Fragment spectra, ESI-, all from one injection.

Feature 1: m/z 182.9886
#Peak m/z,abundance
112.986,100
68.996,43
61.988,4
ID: The ion is C3HF6O2-. Eluted at 11.6 min. Energy setting: 77.
Annotated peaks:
112.986: C2F3O2-
68.996: CF3-

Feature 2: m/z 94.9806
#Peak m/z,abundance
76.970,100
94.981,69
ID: The ion is CH3O3S-. May be an in-source fragment. Eluted at 11.6 min. Energy setting: 77.
Annotated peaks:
94.981: precursor
76.970: CHO2S-

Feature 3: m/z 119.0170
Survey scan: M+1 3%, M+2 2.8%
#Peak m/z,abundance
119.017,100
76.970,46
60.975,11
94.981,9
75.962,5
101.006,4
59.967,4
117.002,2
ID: Best ion formula, uncertain: C4H7O2S-. Likely class: Sulfonyls. Eluted at 11.6 min. Energy setting: 77.
Annotated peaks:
119.017: precursor
101.006: C4H5OS-
76.970: CHO2S-
60.975: CHOS-

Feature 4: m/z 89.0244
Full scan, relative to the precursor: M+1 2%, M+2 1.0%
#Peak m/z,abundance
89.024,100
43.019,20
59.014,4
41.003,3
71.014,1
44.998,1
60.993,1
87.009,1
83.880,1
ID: The ion is C3H5O3-. Eluted at 11.6 min. Energy setting: 77.
Annotated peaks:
89.024: precursor
71.014: C3H3O2-
60.993: CHO3-
59.014: C2H3O2-
44.998: CHO2-
43.019: C2H3O-
41.003: C2HO-

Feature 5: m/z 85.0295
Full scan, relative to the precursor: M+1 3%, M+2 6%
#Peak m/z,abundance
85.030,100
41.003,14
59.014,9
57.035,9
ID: Likely formula C4H6O2 ([M-H]-, ion C4H5O2-). Eluted at 11.6 min. Energy setting: 77.
Annotated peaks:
85.030: precursor
59.014: C2H3O2-
57.035: C3H5O-
41.003: C2HO-
Candidates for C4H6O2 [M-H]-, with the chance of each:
Methacrylic acid, C=C(C)C(=O)O: 29%
But-3-enoic acid, C=CCC(=O)O: 8%
buta-1,3-diene-2,3-diol, C=C(O)C(=C)O: 8%
Vinyl acetate, C=COC(C)=O: 4%
something else: 51%

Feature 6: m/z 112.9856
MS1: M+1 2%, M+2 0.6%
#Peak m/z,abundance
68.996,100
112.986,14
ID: The ion is C2F3O2-. Likely class: Carboxylic acids and derivatives. May be an in-source fragment. Eluted at 11.6 min. Energy setting: 77.
Annotated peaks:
112.986: precursor
68.996: CF3-

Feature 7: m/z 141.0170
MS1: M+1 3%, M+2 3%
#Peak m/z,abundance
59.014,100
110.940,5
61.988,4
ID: The ion is C4H6NaO4-. This ion alone may not settle the call. Eluted at 11.6 min. Energy setting: 77.
Annotated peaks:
59.014: C2H3O2-

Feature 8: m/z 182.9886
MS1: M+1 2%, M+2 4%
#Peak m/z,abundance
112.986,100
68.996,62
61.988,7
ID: The ion is C3HF6O2-. Likely class: Organooxygen compounds. Eluted at 11.7 min. Energy setting: 77.
Annotated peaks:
112.986: C2F3O2-
68.996: CF3-

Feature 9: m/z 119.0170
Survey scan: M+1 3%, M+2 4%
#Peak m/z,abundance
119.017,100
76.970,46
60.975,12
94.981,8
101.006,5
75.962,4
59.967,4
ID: Best ion formula, uncertain: C4H7O2S-. Likely class: Sulfonyls. Eluted at 11.7 min. Energy setting: 77.
Annotated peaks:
119.017: precursor
101.006: C4H5OS-
76.970: CHO2S-
60.975: CHOS-

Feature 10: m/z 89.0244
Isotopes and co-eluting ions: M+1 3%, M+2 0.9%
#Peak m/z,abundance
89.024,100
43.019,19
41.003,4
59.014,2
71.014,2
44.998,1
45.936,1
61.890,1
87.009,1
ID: The ion is C3H5O3-. Eluted at 11.7 min. Energy setting: 77.
Annotated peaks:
89.024: precursor
71.014: C3H3O2-
59.014: C2H3O2-
44.998: CHO2-
43.019: C2H3O-
41.003: C2HO-

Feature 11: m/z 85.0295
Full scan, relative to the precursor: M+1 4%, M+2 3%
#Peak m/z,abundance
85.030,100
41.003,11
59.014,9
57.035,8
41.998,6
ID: Likely formula C4H6O2 ([M-H]-, ion C4H5O2-). Eluted at 11.7 min. Energy setting: 77.
Annotated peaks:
85.030: precursor
59.014: C2H3O2-
57.035: C3H5O-
41.003: C2HO-
Candidates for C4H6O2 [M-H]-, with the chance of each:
Methacrylic acid, C=C(C)C(=O)O: 29%
But-3-enoic acid, C=CCC(=O)O: 8%
buta-1,3-diene-2,3-diol, C=C(O)C(=C)O: 8%
Vinyl acetate, C=COC(C)=O: 4%
something else: 51%

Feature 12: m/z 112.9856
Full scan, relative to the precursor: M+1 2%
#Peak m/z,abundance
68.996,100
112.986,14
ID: The ion is C2F3O2-. Likely class: Carboxylic acids and derivatives. May be an in-source fragment. Eluted at 11.7 min. Energy setting: 77.
Annotated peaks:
112.986: precursor
68.996: CF3-

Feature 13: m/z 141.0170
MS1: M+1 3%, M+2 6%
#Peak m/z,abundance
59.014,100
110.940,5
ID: The ion is C4H6NaO4-. This ion alone may not settle the call. Eluted at 11.7 min. Energy setting: 77.
Annotated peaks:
59.014: C2H3O2-

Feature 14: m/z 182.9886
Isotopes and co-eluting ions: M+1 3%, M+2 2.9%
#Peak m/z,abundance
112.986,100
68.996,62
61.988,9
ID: The ion is C3HF6O2-. Likely class: Organooxygen compounds. Eluted at 11.7 min. Energy setting: 77.
Annotated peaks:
112.986: C2F3O2-
68.996: CF3-

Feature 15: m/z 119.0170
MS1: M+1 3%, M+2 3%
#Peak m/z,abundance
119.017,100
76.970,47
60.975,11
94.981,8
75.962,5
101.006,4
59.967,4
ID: Best ion formula, uncertain: C4H7O2S-. Likely class: Sulfonyls. Eluted at 11.8 min. Energy setting: 77.
Annotated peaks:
119.017: precursor
101.006: C4H5OS-
76.970: CHO2S-
60.975: CHOS-

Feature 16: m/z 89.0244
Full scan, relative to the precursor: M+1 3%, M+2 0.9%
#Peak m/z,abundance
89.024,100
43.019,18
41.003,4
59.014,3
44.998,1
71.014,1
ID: The ion is C3H5O3-. Eluted at 11.8 min. Energy setting: 77.
Annotated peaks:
89.024: precursor
71.014: C3H3O2-
59.014: C2H3O2-
44.998: CHO2-
43.019: C2H3O-
41.003: C2HO-

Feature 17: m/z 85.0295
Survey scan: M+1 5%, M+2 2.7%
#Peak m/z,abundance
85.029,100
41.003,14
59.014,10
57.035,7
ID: Likely formula C4H6O2 ([M-H]-, ion C4H5O2-). Eluted at 11.8 min. Energy setting: 77.
Annotated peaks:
85.029: precursor
59.014: C2H3O2-
57.035: C3H5O-
41.003: C2HO-
Candidates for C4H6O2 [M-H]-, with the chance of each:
Methacrylic acid, C=C(C)C(=O)O: 29%
But-3-enoic acid, C=CCC(=O)O: 8%
buta-1,3-diene-2,3-diol, C=C(O)C(=C)O: 8%
Vinyl acetate, C=COC(C)=O: 4%
something else: 51%

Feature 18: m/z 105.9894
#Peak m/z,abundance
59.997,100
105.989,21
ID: Not annotated. Eluted at 11.8 min. Energy setting: 77.

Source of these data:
Sample origin: Mus musculus
Acquired on: Thermo orbitrap exploris 240
Genotype: MBC knockout
Material: differentiated brown adipocytes
Time: 6 h
Treatment: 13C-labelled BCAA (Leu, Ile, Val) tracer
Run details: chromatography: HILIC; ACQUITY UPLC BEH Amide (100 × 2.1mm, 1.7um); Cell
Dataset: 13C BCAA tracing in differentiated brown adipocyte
